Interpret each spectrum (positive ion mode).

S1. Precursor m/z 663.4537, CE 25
strong (>30%): 495.2650 [C30H40O4P+] 551.3275 [C34H48O4P+] 607.3907 [C38H56O4P+]
medium (5-30%): 439.2027 [C26H32O4P+] 663.4550 [C42H64O4P+ (precursor)]
weak (<5%): 85.1017 95.0859 341.3041 342.3087
ID: [M+H]+, C42H63O4P, CC(C)(C)c1ccc(OP(=O)(Oc2ccc(C(C)(C)C)cc2C(C)(C)C)Oc2ccc(C(C)(C)C)cc2C(C)(C)C)c(C(C)(C)C)c1, Tris(2,4-di-tert-butylphenyl)phosphate [level 2]. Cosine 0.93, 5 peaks. Retention time: 17.8 min.

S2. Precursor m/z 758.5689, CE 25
strong (>30%): 184.0730 [C5H15NO4P+]
weak (<5%): 86.0969 758.5686 [C42H81NO8P+ (precursor)]
ID: [M+H]+ of PC 34:2, C42H80NO8P (rule-based lipid annotation). Retention time: 18.0 min.

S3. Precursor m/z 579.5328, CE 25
strong (>30%): 579.5326 [C37H71O4+ (precursor)]
medium (5-30%): 81.0703 [C6H9+] 83.0860 [C6H11+] 85.1015 [C6H13+] 95.0858 [C7H11+] 97.1014 [C7H13+] 109.1013 [C8H13+] 123.1168 [C9H15+] 239.2365 [C16H31O+]
weak (<5%): 267.2677 [C18H35O+]
ID: Ion formula C37H71O4+; adduct and structure open. Class: Glycerolipids. (p = 0.99). Retention time: 18.1 min.

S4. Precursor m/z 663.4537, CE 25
strong (>30%): 495.2653 [C30H40O4P+] 551.3279 [C34H48O4P+] 607.3906 [C38H56O4P+]
medium (5-30%): 439.2026 [C26H32O4P+] 663.4542 [C42H64O4P+ (precursor)]
weak (<5%): 341.3044 342.3085
ID: Level 2: Tris(2,4-di-tert-butylphenyl)phosphate | C42H63O4P | [M+H]+ | CC(C)(C)c1ccc(OP(=O)(Oc2ccc(C(C)(C)C)cc2C(C)(C)C)Oc2ccc(C(C)(C)C)cc2C(C)(C)C)c(C(C)(C)C)c1. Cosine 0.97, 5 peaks. Retention time: 18.0 min.

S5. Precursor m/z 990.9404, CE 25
strong (>30%): 102.1279
medium (5-30%): 88.1123 95.0855 [C7H11+] 605.5474 689.6422 691.6614 [C45H87O4+] 717.6719
weak (<5%): 81.0701 83.0859 577.5167
ID: Ion formula C63H124NO6+; adduct and structure open. Class: Glycerolipids. (p = 0.98). Retention time: 18.1 min.

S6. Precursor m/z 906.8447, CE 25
strong (>30%): 605.5491 [C39H73O4+] 607.5648 [C39H75O4+]
medium (5-30%): 81.0703 [C6H9+] 83.0860 [C6H11+] 95.0858 [C7H11+] 97.1014 [C7H13+] 109.1014 [C8H13+] 577.5176 [C37H69O4+] 579.5336 [C37H71O4+] 633.5807 [C41H77O4+]
ID: triacylglycerol; TG 54:1; C57H108O6; [M+NH4]+. Sum composition; the individual chains are not resolved. Retention time: 17.9 min.

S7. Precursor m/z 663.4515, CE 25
strong (>30%): 495.2648 [C30H40O4P+] 551.3273 [C34H48O4P+] 607.3906 [C38H56O4P+]
medium (5-30%): 439.2024 [C26H32O4P+] 663.4542 [C42H64O4P+ (precursor)]
weak (<5%): 341.3043 342.3069
ID: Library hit: Tris(2,4-di-tert-butylphenyl)phosphate; C42H63O4P; [M+H]+; CC(C)(C)c1ccc(OP(=O)(Oc2ccc(C(C)(C)C)cc2C(C)(C)C)Oc2ccc(C(C)(C)C)cc2C(C)(C)C)c(C(C)(C)C)c1. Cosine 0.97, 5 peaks. Retention time: 18.1 min.

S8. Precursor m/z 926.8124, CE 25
strong (>30%): 81.0704 [C6H9+] 95.0860 [C7H11+] 109.1014 [C8H13+] 121.1013 [C9H13+] 579.5336 [C37H71O4+] 605.5485 625.5178 [C41H69O4+] 627.5342 [C41H71O4+] 629.5535 [C41H73O4+] 653.5500 [C43H73O4+]
ID: [M+NH4]+ of TG 56:5, C59H104O6 (rule-based lipid annotation). Sum composition; the individual chains are not resolved. Retention time: 18.0 min.

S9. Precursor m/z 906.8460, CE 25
strong (>30%): 605.5493 [C39H73O4+] 607.5653 [C39H75O4+]
medium (5-30%): 81.0703 [C6H9+] 83.0859 [C6H11+] 95.0859 [C7H11+] 97.1015 [C7H13+] 109.1014 [C8H13+] 577.5175 [C37H69O4+] 579.5328 633.5802 [C41H77O4+]
ID: triacylglycerol; TG 54:1; C57H108O6; [M+NH4]+. Sum composition; the individual chains are not resolved. Retention time: 18.0 min.

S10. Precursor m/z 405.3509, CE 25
strong (>30%): 95.0857 [C7H11+] 405.3512 [C30H45+ (precursor)]
medium (5-30%): 109.1013 [C8H13+] 119.0856 [C9H11+] 121.1010 [C9H13+] 137.1320 [C10H17+] 177.1634 [C13H21+] 203.1791 [C15H23+] 215.1791 [C16H23+] 229.1949 [C17H25+]
ID: Ion formula C30H45+; adduct and structure open. (p = 0.91). Retention time: 18.1 min.

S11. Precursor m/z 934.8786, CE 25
strong (>30%): 102.1280
medium (5-30%): 88.1124 95.0859 [C7H11+] 577.5205 [C37H69O4+] 605.5500 [C39H73O4+] 607.5670 [C39H75O4+] 633.5807 [C41H77O4+] 635.5955 [C41H79O4+] 661.6166 [C43H81O4+]
weak (<5%): 85.1017 [C6H13+]
ID: Ion formula C59H116NO6+; adduct and structure open. (p = 0.98). Retention time: 17.9 min.

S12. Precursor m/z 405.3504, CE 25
strong (>30%): 405.3508 [C30H45+ (precursor)]
medium (5-30%): 95.0859 [C7H11+] 109.1014 [C8H13+] 119.0855 [C9H11+] 123.1168 [C9H15+] 137.1322 [C10H17+] 177.1633 [C13H21+] 203.1791 [C15H23+] 215.1791 [C16H23+] 229.1945 [C17H25+]
ID: Ion formula C30H45+; adduct and structure open. (p = 0.98). Retention time: 17.9 min.

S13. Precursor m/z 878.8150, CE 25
strong (>30%): 577.5176 [C37H69O4+] 579.5336 [C37H71O4+] 605.5493 [C39H73O4+]
medium (5-30%): 81.0703 [C6H9+] 83.0860 [C6H11+] 85.1016 [C6H13+] 95.0859 [C7H11+] 97.1015 [C7H13+] 109.1014 [C8H13+] 239.2364 [C16H31O+]
ID: Level 3: TG 52:1 | C55H104O6 | [M+NH4]+. Sum composition; the individual chains are not resolved. Retention time: 18.0 min.

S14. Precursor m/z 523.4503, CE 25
strong (>30%): 123.1169 [C9H15+] 145.1010 [C11H13+] 211.1479 [C16H19+] 267.2103 [C20H27+]
medium (5-30%): 81.0704 [C6H9+] 95.0858 [C7H11+] 119.0856 [C9H11+] 157.1008 [C12H13+] 169.1009 [C13H13+] 197.1322 [C15H17+]
ID: Ion formula C36H59O2+; adduct and structure open. (p = 0.96). Retention time: 17.9 min.

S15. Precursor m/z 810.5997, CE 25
strong (>30%): 184.0730 [C5H15NO4P+]
weak (<5%): 86.0967 [C5H12N+] 810.5982 [C46H85NO8P+ (precursor)]
ID: Ion C46H85NO8P+, likely [M+H]+ of C46H84NO8P; structure open. Class: Glycerophospholipids. (p = 1.00). Retention time: 18.0 min.

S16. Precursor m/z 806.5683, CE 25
strong (>30%): 184.0731 [C5H15NO4P+]
weak (<5%): 86.0969 [C5H12N+] 806.5611
ID: Lipid PC 38:6 (C46H80NO8P, [M+H]+); chains and positions are not fixed. (p = 0.97). Retention time: 18.0 min.

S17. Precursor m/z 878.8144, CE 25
strong (>30%): 577.5176 [C37H69O4+] 579.5335 [C37H71O4+] 605.5493 [C39H73O4+]
medium (5-30%): 81.0703 [C6H9+] 83.0859 [C6H11+] 85.1016 [C6H13+] 95.0859 [C7H11+] 97.1015 [C7H13+] 109.1013 [C8H13+] 239.2361
ID: Lipid: TG 52:1 (C55H104O6, [M+NH4]+). Retention time: 17.9 min.

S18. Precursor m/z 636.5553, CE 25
strong (>30%): 337.2728 [C21H37O3+] 339.2881 601.5173
medium (5-30%): 81.0704 [C6H9+] 83.0860 [C6H11+] 95.0857 [C7H11+] 109.1014 [C8H13+] 123.1169 [C9H15+] 264.2690 [C18H34N+] 338.2763
ID: Lipid: DG 18:1_18:2 (C39H70O5, [M+NH4]+). Retention time: 17.9 min.

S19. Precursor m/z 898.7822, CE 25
strong (>30%): 599.5024 [C37H68NaO4+] 601.5177
medium (5-30%): 81.0703 [C6H9+] 83.0859 [C6H11+] 95.0858 [C7H11+] 109.1013 [C8H13+] 121.1012 [C9H13+] 123.1168 [C9H15+] 263.2363 577.5167 [C35H70NaO4+]
ID: Ion formula C55H105NNaO6+; adduct and structure open. This ion alone may not settle the call. (p = 0.93). Retention time: 18.1 min.

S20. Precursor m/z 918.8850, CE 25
strong (>30%): 85.1016 [C6H13+] 88.1125 591.5709 [C39H75O3+] 619.6022 [C41H79O3+] 621.6170 [C41H81O3+] 645.6172 [C43H81O3+]
medium (5-30%): 83.0860 [C6H11+] 97.1014 [C7H13+] 603.5341 617.5863 [C41H77O3+]
ID: Ion formula C59H116NO5+; adduct and structure open. (p = 0.94). Retention time: 17.8 min.

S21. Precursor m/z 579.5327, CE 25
strong (>30%): 579.5330 [C37H71O4+ (precursor)]
medium (5-30%): 81.0703 [C6H9+] 83.0860 [C6H11+] 85.1016 [C6H13+] 95.0858 [C7H11+] 97.1015 [C7H13+] 109.1014 [C8H13+] 123.1169 [C9H15+] 239.2366 [C16H31O+]
weak (<5%): 267.2675 [C18H35O+]
ID: Ion formula C37H71O4+; adduct and structure open. Class: Glycerolipids. (p = 0.99). Retention time: 18.0 min.

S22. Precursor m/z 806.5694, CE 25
strong (>30%): 184.0730 [C5H15NO4P+]
weak (<5%): 86.0968 806.5652 [C46H81NO8P+ (precursor)]
ID: Lipid PC 38:6 (C46H80NO8P, [M+H]+); chains and positions are not fixed. (p = 0.97). Retention time: 17.9 min.

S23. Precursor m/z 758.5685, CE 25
strong (>30%): 184.0730 [C5H15NO4P+]
weak (<5%): 86.0969 758.5695 [C42H81NO8P+ (precursor)]
ID: Lipid PC 34:2 (C42H80NO8P, [M+H]+); chains and positions are not fixed. (p = 0.99). Retention time: 18.1 min.

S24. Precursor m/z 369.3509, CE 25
strong (>30%): 369.3506 [C27H45+ (precursor)]
medium (5-30%): 81.0704 [C6H9+] 95.0859 [C7H11+] 109.1014 [C8H13+] 135.1167 [C10H15+] 147.1166 [C11H15+] 149.1323 [C11H17+] 161.1322 [C12H17+] 175.1476 [C13H19+] 215.1790 [C16H23+]
ID: Ion formula C27H45+; adduct and structure open. (p = 1.00). Retention time: 17.8 min.

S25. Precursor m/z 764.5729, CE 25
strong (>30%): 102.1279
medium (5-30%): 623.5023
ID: No confident match or formula. Retention time: 18.1 min.

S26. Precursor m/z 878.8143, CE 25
strong (>30%): 577.5172 579.5331 [C37H71O4+] 605.5487 [C39H73O4+]
medium (5-30%): 81.0703 [C6H9+] 83.0859 [C6H11+] 95.0858 [C7H11+] 97.1014 [C7H13+] 109.1012 [C8H13+] 239.2363 [C16H31O+] 265.2517
ID: triacylglycerol; TG 52:1; C55H104O6; [M+NH4]+. Retention time: 18.1 min.

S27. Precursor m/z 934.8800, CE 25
strong (>30%): 102.1280
medium (5-30%): 88.1126 605.5486 [C39H73O4+] 607.5639 633.5785 635.5969 [C41H79O4+] 661.6068
weak (<5%): 85.1015 [C6H13+] 95.0858 [C7H11+] 577.5172
ID: Ion formula C59H116NO6+; adduct and structure open. (p = 0.98). Retention time: 18.1 min.

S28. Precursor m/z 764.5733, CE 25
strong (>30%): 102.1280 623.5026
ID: Unassigned. Retention time: 18.0 min.

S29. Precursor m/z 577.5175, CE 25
strong (>30%): 577.5173 [C37H69O4+ (precursor)]
medium (5-30%): 81.0703 [C6H9+] 83.0860 [C6H11+] 85.1016 [C6H13+] 95.0859 [C7H11+] 97.1015 [C7H13+] 109.1013 [C8H13+] 135.1166 [C10H15+] 239.2364 [C16H31O+] 265.2516
ID: Ion formula C37H69O4+; adduct and structure open. (p = 1.00). Retention time: 17.8 min.

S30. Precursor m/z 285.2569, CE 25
strong (>30%): 285.2570 [C21H33+ (precursor)]
medium (5-30%): 109.1013 [C8H13+] 123.1168 [C9H15+] 203.1792 [C15H23+] 229.1947 [C17H25+]
weak (<5%): 95.0859 [C7H11+] 161.1321 [C12H17+] 189.1636 [C14H21+] 201.1634 [C15H21+] 215.1792 [C16H23+]
ID: Ion formula C21H33+; adduct and structure open. (p = 0.97). Retention time: 17.9 min.

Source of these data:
Source: Mus musculus
Mass spectrometer: Thermo Q Exactive Plus Orbitrap
Study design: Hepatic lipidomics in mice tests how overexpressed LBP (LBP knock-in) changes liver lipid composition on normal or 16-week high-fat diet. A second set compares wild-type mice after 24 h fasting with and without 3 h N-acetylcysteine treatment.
Sample: method: positive mode, reversed phase C18; treatment: 24 h fasting then N-acetylcysteine; genotype: wild type; time: 3 h NAC; material: liver
Study: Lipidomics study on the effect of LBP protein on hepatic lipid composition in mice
